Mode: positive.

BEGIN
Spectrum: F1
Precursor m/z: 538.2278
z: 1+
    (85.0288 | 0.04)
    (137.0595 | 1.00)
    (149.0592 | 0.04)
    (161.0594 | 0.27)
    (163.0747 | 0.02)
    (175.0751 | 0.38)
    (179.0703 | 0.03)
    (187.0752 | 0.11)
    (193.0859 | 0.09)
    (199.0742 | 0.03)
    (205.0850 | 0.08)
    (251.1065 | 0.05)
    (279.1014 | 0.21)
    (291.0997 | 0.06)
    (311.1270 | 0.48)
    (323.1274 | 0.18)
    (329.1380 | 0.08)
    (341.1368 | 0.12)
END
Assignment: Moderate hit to Dehydrodiconiferyl alcohol 4-O-beta-D-glucopyranoside, COc1cc(C2Oc3c(OC)cc(C=CCO)cc3C2CO)ccc1OC1OC(CO)C(O)C(O)C1O; C26H32O11 as [M+NH4]+. The formula is firmer than the structure. Elutes at 4.4 min.

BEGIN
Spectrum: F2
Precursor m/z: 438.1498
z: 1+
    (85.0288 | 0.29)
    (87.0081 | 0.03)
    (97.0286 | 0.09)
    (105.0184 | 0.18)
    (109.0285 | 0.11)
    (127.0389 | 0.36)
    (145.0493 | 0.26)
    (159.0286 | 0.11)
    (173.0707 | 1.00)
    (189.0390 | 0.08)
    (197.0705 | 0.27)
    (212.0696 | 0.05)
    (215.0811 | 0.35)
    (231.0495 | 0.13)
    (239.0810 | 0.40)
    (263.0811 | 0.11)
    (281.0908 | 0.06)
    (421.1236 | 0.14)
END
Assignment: Ion C19H24N3O9+, likely [M+NH4]+ of C19H20N2O9; structure open. Estimated probability 1.00. Elutes at 4.4 min.
Structure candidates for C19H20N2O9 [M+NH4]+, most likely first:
  N#CCc1c[nH]c2cccc(OC3OC(COC(=O)CC(=O)O)C(O)C(O)C3O)c12 (in silico), p=18%
  something else, p=82%

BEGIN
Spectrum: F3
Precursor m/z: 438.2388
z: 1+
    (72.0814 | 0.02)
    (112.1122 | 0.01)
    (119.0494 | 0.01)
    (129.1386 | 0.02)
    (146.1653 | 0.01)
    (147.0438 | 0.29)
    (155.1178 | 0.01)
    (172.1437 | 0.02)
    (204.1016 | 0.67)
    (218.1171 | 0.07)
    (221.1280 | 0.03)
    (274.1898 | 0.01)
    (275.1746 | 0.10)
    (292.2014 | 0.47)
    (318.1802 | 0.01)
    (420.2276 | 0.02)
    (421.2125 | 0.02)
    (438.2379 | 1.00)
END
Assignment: C25H31N3O4, [M+H]+: Dicoumaroyl Spermidine or an isomer (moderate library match). O=C(C=Cc1ccc(O)cc1)NCCCCNCCCNC(=O)C=Cc1ccc(O)cc1. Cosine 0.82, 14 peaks. Elutes at 4.2 min.

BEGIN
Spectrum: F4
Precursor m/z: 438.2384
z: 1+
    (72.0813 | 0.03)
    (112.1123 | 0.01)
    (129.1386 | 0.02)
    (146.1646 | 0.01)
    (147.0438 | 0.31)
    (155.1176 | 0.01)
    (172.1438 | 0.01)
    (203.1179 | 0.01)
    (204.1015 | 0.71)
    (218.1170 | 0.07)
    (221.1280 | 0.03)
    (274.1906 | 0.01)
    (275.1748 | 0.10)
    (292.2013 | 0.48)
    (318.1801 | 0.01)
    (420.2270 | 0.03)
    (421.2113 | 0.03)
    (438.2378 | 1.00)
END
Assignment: Tentative: Dicoumaroyl Spermidine (C25H31N3O4, [M+H]+), C(CCCNC(=O)C=Cc1ccc(O)cc1)NCCCNC(=O)C=Cc1ccc(O)cc1, or a close isomer. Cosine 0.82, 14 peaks. Elutes at 4.1 min.

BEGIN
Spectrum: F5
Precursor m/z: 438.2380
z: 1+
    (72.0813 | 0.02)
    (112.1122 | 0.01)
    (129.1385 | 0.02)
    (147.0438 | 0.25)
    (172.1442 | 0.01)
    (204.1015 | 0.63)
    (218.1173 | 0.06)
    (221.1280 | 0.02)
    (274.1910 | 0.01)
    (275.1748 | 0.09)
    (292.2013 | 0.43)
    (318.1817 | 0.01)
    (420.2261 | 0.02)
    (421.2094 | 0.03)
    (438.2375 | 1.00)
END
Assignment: Formula C25H31N3O4, ion [M+H]+. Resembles Dicoumaroyl Spermidine (O=C(C=Cc1ccc(O)cc1)NCCCCNCCCNC(=O)C=Cc1ccc(O)cc1) but not peak for peak; possibly an isomer. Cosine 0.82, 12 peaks. Elutes at 4.0 min.

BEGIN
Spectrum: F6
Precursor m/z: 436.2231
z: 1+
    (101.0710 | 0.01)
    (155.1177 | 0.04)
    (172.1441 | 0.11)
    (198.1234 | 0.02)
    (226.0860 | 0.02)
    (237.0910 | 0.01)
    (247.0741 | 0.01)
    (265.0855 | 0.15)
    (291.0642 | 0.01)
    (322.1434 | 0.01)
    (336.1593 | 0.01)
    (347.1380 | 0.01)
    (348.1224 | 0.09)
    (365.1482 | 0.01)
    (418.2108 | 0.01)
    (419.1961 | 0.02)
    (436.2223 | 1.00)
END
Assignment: Ion C25H30N3O4+, likely [M+H]+ of C25H29N3O4; structure open. Estimated probability 0.93. Elutes at 4.4 min.
Structure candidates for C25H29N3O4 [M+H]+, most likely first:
  Cadabicine, O=C1C=Cc2ccc(O)c(c2)Oc2ccc(cc2)C=CC(=O)NCCCNCCCCN1, p=11%
  O=C1C=Cc2ccc(cc2)Oc2cc(ccc2O)C=CC(=O)NCCCNCCCCN1 (in silico), p=4%
  O=C1C=CC23C=CC(=O)NCCCCNCCCNC(=O)C=Cc4ccc(c2c4)OC3C1 (in silico), p=3%
  something else, p=82%

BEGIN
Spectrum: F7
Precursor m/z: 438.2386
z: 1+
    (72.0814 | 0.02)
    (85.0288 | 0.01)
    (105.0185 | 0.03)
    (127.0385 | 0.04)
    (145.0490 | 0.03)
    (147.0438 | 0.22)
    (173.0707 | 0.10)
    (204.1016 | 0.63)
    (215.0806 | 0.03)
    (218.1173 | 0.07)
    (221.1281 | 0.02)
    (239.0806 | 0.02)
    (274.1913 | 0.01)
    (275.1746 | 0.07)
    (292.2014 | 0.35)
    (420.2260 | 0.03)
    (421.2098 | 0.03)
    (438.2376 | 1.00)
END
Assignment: Level 3: C25H31N3O4 | [M+H]+ | Dicoumaroyl Spermidine or isomer | O=C(C=Cc1ccc(O)cc1)NCCCCNCCCNC(=O)C=Cc1ccc(O)cc1. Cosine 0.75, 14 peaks. Elutes at 4.3 min.

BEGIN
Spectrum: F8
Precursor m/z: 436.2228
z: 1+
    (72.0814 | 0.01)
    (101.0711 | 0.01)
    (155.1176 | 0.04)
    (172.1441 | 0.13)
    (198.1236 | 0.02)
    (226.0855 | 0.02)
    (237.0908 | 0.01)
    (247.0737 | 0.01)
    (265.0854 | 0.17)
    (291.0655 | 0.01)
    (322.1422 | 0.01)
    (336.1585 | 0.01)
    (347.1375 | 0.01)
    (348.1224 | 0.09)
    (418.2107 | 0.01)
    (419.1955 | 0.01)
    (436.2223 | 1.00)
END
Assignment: Ion C25H30N3O4+, likely [M+H]+ of C25H29N3O4; structure open. Estimated probability 0.93. Elutes at 4.4 min.
Structure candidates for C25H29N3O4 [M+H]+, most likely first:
  Cadabicine, O=C1C=Cc2ccc(O)c(c2)Oc2ccc(cc2)C=CC(=O)NCCCNCCCCN1, p=11%
  O=C1C=Cc2ccc(cc2)Oc2cc(ccc2O)C=CC(=O)NCCCNCCCCN1 (in silico), p=4%
  O=C1C=CC23C=CC(=O)NCCCCNCCCNC(=O)C=Cc4ccc(c2c4)OC3C1 (in silico), p=3%
  something else, p=82%

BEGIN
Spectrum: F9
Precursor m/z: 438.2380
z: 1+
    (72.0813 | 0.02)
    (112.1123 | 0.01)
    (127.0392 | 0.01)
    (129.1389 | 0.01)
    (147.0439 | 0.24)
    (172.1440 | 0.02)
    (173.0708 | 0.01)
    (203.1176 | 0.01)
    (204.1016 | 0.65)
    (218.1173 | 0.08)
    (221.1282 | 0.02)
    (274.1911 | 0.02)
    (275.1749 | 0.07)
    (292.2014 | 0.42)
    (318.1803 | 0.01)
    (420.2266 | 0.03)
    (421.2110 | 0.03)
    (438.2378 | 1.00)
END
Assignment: Tentative: Dicoumaroyl Spermidine (C25H31N3O4, [M+H]+), C(CCNCCCCNC(=O)C=Cc1ccc(O)cc1)NC(=O)C=Cc1ccc(O)cc1, or a close isomer. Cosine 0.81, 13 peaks. Elutes at 4.3 min.

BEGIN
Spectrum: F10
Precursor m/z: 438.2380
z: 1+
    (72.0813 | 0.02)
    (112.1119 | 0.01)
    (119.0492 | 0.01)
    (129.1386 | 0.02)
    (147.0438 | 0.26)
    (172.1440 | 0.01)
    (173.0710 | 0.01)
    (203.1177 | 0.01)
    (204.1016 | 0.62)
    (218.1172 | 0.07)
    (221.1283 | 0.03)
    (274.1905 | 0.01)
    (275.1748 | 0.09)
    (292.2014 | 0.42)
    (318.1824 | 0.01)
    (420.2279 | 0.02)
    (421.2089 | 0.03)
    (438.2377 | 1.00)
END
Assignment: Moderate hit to Dicoumaroyl Spermidine, O=C(C=Cc1ccc(O)cc1)NCCCCNCCCNC(=O)C=Cc1ccc(O)cc1; C25H31N3O4 as [M+H]+. The formula is firmer than the structure. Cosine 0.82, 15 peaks. Elutes at 4.0 min.

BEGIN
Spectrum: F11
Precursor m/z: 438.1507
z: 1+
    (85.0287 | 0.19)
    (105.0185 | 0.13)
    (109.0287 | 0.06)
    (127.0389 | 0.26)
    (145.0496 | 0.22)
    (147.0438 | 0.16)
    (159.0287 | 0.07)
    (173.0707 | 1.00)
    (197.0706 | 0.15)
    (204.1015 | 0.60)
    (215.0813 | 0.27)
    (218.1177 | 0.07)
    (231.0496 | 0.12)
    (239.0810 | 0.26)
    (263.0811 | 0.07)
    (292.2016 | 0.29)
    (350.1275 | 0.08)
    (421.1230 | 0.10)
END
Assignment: Ion C19H24N3O9+, likely [M+NH4]+ of C19H20N2O9; structure open. Estimated probability 0.91. Elutes at 4.3 min.

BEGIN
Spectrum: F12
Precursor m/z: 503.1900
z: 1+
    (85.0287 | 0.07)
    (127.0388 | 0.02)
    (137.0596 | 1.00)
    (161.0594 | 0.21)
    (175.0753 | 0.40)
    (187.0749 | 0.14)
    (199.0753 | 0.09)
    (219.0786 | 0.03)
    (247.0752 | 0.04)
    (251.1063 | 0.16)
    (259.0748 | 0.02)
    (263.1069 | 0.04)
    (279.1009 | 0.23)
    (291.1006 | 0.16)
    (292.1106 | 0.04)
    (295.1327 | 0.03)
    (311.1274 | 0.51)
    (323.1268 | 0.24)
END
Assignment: Ion formula C26H31O10+; adduct and structure open. Estimated probability 1.00. Elutes at 4.4 min.

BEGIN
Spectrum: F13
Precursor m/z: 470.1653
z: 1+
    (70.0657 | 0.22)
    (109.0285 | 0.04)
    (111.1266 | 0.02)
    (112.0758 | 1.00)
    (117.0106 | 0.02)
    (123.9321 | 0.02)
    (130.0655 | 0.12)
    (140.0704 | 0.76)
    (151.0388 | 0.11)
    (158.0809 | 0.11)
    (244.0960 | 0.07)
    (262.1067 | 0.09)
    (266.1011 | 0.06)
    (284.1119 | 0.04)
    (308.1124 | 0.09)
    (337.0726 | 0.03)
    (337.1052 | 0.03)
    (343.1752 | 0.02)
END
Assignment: Ion formula C21H28NO11+; adduct and structure open. Class: Carboxylic acids and derivatives. Estimated probability 0.97. Elutes at 4.1 min.

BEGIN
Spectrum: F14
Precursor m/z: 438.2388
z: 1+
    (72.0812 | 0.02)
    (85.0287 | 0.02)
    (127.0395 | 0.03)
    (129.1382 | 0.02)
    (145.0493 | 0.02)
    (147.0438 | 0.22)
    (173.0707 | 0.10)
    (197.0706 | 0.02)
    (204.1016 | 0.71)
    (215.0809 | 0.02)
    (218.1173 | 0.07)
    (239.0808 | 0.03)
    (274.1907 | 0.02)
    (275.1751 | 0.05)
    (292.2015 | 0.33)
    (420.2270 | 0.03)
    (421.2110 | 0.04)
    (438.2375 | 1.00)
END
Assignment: Formula C25H31N3O4, ion [M+H]+. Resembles Dicoumaroyl Spermidine (O=C(C=Cc1ccc(O)cc1)NCCCCNCCCNC(=O)C=Cc1ccc(O)cc1) but not peak for peak; possibly an isomer. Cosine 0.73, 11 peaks. Elutes at 4.3 min.

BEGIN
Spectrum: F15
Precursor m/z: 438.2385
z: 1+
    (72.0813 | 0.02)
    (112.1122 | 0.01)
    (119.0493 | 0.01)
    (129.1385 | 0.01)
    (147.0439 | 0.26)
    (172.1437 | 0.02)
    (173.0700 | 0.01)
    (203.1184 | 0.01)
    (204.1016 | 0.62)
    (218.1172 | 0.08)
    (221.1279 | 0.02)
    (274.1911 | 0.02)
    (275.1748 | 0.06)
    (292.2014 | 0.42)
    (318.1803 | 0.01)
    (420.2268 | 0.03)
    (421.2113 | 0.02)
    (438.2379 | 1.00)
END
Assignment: Formula C25H31N3O4, ion [M+H]+. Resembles Dicoumaroyl Spermidine (C(=CC(=O)NCCCCNCCCNC(=O)C=Cc1ccc(O)cc1)c1ccc(O)cc1) but not peak for peak; possibly an isomer. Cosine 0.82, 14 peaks. Elutes at 4.3 min.

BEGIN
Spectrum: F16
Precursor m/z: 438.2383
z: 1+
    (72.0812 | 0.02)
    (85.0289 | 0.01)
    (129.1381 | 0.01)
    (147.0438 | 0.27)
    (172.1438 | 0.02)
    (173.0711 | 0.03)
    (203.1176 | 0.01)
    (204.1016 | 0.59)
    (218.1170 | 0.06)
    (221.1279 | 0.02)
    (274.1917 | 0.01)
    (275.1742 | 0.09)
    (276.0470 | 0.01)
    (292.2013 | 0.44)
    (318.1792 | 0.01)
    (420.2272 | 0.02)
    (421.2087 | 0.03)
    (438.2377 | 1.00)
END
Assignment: [M+H]+ of C25H31N3O4. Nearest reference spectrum Dicoumaroyl Spermidine, O=C(C=Cc1ccc(O)cc1)NCCCCNCCCNC(=O)C=Cc1ccc(O)cc1; the fit is partial, so an isomer is as likely. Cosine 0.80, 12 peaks. Elutes at 4.2 min.

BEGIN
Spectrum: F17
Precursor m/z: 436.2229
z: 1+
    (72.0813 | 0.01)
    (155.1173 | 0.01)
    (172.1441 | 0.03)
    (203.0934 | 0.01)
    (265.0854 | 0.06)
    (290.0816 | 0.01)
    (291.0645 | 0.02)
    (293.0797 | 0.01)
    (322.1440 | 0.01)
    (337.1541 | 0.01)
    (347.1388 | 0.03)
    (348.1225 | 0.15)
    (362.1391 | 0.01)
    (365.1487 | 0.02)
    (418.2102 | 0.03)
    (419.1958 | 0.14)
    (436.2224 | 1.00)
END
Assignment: Ion C25H30N3O4+, likely [M+H]+ of C25H29N3O4; structure open. Estimated probability 0.88. Elutes at 4.1 min.
Structure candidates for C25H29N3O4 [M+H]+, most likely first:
  Cadabicine, O=C1C=Cc2ccc(O)c(c2)Oc2ccc(cc2)C=CC(=O)NCCCNCCCCN1, p=21%
  O=C1C=Cc2ccc(cc2)Oc2cc(ccc2O)C=CC(=O)NCCCNCCCCN1 (in silico), p=8%
  something else, p=71%

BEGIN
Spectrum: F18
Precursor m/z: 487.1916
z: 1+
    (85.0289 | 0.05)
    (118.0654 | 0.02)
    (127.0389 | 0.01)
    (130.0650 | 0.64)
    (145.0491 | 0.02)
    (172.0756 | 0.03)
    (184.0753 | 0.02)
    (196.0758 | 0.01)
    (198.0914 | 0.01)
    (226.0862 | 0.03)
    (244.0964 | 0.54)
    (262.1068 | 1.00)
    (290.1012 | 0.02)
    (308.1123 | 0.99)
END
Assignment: Ion formula C21H31N2O11+; adduct and structure open. Estimated probability 1.00. Elutes at 4.1 min.

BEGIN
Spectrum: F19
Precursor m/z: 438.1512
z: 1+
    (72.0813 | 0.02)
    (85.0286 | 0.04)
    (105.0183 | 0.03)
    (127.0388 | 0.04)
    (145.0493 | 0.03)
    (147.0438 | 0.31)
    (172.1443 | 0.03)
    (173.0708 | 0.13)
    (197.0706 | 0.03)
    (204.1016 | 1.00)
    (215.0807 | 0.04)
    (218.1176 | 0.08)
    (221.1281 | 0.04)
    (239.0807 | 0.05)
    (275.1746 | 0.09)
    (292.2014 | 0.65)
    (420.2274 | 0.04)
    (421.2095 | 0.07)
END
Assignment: Ion C19H24N3O9+, likely [M+NH4]+ of C19H20N2O9; structure open. Estimated probability 0.91. Elutes at 4.2 min.

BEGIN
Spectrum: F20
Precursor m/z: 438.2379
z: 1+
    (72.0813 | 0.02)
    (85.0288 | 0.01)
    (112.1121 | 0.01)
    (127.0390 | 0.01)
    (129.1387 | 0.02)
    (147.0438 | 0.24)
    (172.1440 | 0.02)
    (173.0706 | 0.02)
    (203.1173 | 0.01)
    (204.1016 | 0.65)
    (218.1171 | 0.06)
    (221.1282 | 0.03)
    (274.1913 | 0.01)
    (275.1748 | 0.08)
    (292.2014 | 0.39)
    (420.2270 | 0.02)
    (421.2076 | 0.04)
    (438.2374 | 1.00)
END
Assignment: Formula C25H31N3O4, ion [M+H]+. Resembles Dicoumaroyl Spermidine (O=C(C=Cc1ccc(O)cc1)NCCCCNCCCNC(=O)C=Cc1ccc(O)cc1) but not peak for peak; possibly an isomer. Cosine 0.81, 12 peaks. Elutes at 4.1 min.

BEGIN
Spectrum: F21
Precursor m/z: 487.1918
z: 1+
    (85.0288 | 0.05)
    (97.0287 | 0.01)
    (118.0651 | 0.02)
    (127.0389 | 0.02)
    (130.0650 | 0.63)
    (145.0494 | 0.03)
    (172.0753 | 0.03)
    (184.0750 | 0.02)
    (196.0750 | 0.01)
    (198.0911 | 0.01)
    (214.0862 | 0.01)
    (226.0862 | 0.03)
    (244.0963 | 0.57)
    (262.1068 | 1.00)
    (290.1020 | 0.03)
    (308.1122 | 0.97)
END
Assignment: Ion formula C21H31N2O11+; adduct and structure open. Estimated probability 1.00. Elutes at 4.1 min.

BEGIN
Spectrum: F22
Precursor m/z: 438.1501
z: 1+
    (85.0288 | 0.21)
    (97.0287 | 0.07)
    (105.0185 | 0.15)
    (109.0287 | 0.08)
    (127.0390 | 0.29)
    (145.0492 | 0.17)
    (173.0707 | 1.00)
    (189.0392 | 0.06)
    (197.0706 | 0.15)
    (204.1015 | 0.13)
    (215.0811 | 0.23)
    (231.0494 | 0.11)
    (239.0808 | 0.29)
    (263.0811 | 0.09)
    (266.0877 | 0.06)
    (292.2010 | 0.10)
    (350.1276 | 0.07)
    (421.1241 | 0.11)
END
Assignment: Ion C19H24N3O9+, likely [M+NH4]+ of C19H20N2O9; structure open. Estimated probability 0.99. Elutes at 4.4 min.
Structure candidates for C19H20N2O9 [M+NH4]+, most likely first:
  N#CCc1c[nH]c2cccc(OC3OC(COC(=O)CC(=O)O)C(O)C(O)C3O)c12 (in silico), p=18%
  something else, p=82%

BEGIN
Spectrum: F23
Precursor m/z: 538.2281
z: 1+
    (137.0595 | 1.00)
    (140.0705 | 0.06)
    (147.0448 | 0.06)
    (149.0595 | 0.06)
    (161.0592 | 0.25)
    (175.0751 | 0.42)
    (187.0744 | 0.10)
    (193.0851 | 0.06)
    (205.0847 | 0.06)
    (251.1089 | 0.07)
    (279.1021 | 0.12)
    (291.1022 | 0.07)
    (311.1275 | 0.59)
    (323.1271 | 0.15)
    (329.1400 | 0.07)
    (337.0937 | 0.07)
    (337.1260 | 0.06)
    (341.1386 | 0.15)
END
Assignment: Ion formula C26H36NO11+; adduct and structure open. Estimated probability 1.00. Elutes at 4.2 min.

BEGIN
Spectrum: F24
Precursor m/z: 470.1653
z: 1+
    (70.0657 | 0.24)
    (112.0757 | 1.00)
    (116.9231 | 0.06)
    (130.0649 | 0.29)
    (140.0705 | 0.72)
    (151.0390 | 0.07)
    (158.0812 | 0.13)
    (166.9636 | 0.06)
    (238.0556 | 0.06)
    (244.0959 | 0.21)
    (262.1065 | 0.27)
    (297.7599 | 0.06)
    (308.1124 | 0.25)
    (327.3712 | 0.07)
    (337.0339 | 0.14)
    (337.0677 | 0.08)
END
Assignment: Ion C21H28NO11+, likely [M+H]+ of C21H27NO11; structure open. Estimated probability 0.93. Elutes at 4.1 min.

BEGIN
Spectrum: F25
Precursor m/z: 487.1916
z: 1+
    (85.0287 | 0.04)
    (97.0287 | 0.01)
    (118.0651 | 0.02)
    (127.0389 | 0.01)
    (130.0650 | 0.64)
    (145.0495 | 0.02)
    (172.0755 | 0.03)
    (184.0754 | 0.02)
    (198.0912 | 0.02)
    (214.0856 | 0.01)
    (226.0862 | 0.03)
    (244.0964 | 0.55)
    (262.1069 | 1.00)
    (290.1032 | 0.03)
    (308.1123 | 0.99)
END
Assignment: Ion formula C21H31N2O11+; adduct and structure open. Estimated probability 1.00. Elutes at 4.1 min.

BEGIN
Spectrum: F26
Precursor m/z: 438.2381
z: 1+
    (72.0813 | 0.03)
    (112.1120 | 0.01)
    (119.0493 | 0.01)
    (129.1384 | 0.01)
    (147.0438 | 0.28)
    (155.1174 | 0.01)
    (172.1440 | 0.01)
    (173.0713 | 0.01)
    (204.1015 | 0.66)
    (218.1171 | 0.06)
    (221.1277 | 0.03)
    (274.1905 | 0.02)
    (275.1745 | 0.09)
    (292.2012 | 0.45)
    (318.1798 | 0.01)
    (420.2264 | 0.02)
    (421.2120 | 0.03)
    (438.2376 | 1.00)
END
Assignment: [M+H]+ of C25H31N3O4. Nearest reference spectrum Dicoumaroyl Spermidine, O=C(C=Cc1ccc(O)cc1)NCCCCNCCCNC(=O)C=Cc1ccc(O)cc1; the fit is partial, so an isomer is as likely. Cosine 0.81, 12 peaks. Elutes at 4.0 min.

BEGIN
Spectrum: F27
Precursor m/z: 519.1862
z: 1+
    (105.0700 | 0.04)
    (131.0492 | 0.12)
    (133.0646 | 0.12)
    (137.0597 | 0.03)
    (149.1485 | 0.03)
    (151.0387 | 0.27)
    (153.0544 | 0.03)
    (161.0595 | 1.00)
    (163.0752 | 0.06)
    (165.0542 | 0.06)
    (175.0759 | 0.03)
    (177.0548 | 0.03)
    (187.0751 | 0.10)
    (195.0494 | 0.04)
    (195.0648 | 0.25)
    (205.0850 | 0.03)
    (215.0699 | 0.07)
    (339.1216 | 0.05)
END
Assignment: Ion formula C26H31O11+; adduct and structure open. Estimated probability 0.98. Elutes at 4.3 min.

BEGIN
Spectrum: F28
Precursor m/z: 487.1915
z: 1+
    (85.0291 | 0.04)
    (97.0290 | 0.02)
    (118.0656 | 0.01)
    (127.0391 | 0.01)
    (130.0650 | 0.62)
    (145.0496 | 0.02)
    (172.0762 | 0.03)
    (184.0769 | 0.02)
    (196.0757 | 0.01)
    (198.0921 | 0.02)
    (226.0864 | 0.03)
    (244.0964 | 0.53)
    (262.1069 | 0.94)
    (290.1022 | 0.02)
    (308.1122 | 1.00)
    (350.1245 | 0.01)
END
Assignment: Ion formula C21H31N2O11+; adduct and structure open. Estimated probability 1.00. Elutes at 4.1 min.

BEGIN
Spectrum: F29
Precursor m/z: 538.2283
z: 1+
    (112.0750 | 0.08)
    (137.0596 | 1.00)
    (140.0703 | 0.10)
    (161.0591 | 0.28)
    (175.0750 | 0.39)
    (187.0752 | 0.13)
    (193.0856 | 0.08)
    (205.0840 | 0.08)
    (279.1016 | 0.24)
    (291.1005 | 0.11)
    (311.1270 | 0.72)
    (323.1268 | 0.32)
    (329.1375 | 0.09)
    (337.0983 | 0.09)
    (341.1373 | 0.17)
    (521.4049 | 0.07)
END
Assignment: Ion formula C26H36NO11+; adduct and structure open. Estimated probability 1.00. Elutes at 4.2 min.

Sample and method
Species: Capparis spinosa
Mass spectrometer: Orbitrap Fusion
This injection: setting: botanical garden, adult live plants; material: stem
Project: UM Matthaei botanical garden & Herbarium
